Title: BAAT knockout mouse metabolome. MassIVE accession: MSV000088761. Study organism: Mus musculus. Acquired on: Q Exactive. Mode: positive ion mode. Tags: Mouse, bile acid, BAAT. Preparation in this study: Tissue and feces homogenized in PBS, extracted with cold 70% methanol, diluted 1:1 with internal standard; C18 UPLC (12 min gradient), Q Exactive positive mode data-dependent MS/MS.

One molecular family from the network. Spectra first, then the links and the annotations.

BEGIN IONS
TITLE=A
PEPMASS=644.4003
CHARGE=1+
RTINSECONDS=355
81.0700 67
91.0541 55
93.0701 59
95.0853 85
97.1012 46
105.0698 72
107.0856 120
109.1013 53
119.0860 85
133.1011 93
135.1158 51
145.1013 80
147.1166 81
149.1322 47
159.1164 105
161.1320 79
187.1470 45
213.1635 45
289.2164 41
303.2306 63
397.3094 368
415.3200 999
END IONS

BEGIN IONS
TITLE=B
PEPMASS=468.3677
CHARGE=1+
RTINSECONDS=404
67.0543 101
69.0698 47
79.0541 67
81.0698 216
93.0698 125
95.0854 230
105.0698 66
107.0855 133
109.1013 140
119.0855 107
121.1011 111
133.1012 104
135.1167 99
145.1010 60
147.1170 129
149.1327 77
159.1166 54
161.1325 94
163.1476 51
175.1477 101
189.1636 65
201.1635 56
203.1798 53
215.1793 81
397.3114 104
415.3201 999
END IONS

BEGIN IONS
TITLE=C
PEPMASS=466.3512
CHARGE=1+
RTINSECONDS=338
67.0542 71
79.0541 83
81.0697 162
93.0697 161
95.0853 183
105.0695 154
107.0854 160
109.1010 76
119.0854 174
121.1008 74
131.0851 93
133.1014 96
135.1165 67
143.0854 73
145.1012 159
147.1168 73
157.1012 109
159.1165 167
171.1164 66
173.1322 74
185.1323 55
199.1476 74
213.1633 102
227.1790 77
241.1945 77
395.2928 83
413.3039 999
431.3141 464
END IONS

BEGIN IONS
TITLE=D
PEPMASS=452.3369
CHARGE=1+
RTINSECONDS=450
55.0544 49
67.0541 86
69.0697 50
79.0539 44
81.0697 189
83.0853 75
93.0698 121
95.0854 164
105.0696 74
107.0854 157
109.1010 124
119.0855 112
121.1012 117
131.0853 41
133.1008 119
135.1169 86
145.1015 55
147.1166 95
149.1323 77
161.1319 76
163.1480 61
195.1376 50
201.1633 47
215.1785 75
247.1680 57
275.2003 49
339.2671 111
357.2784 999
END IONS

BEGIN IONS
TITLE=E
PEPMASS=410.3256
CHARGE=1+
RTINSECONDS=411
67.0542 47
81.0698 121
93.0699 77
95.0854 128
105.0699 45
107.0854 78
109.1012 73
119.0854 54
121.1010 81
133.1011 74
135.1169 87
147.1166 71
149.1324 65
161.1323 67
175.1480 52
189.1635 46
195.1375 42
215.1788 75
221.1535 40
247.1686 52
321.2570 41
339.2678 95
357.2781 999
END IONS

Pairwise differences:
D vs E: delta m/z 42.0113, +C2H2O
B vs E: delta m/z 58.0421, +C3H6O
B vs C: delta m/z 2.0165, +H2
A vs B: delta m/z 176.0326, +C6H8O6

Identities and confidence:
E: Neutral formula C24H40O4 ([M+NH4]+); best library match ChenoDeoxyCholic acid, SMILES C1CC(C(C)CCC(=O)O)C2(C)CCC3C(C(O)CC4CC(O)CCC43C)C12. Ambiguous: Deoxycholic acid (CC(CCC(=O)O)C1CCC2C3CCC4CC(O)CCC4(C)C3CC(O)C12C) fits too.
D: Ion formula C26H46NO5+; adduct and structure open. Class: Steroids and steroid derivatives. Estimated probability 0.97.
B: Ion C27H50NO5+, likely [M+NH4]+ of C27H46O5; structure open.
C: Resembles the [M+NH4]+ spectrum of 12-Ketolithocholic acid (CC(CCC(=O)O)C1CCC2C3CCC4CC(O)CCC4(C)C3CC(=O)C12C, m/z 408.3108); the precursor differs by +C3H6O. 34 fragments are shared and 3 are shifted. Likely C27H44O5, observed as [M+NH4]+. The scaffold is a hypothesis.
A: Ion C33H58NO11+, likely [M+NH4]+ of C33H54O11; structure open. Estimated probability 0.98.
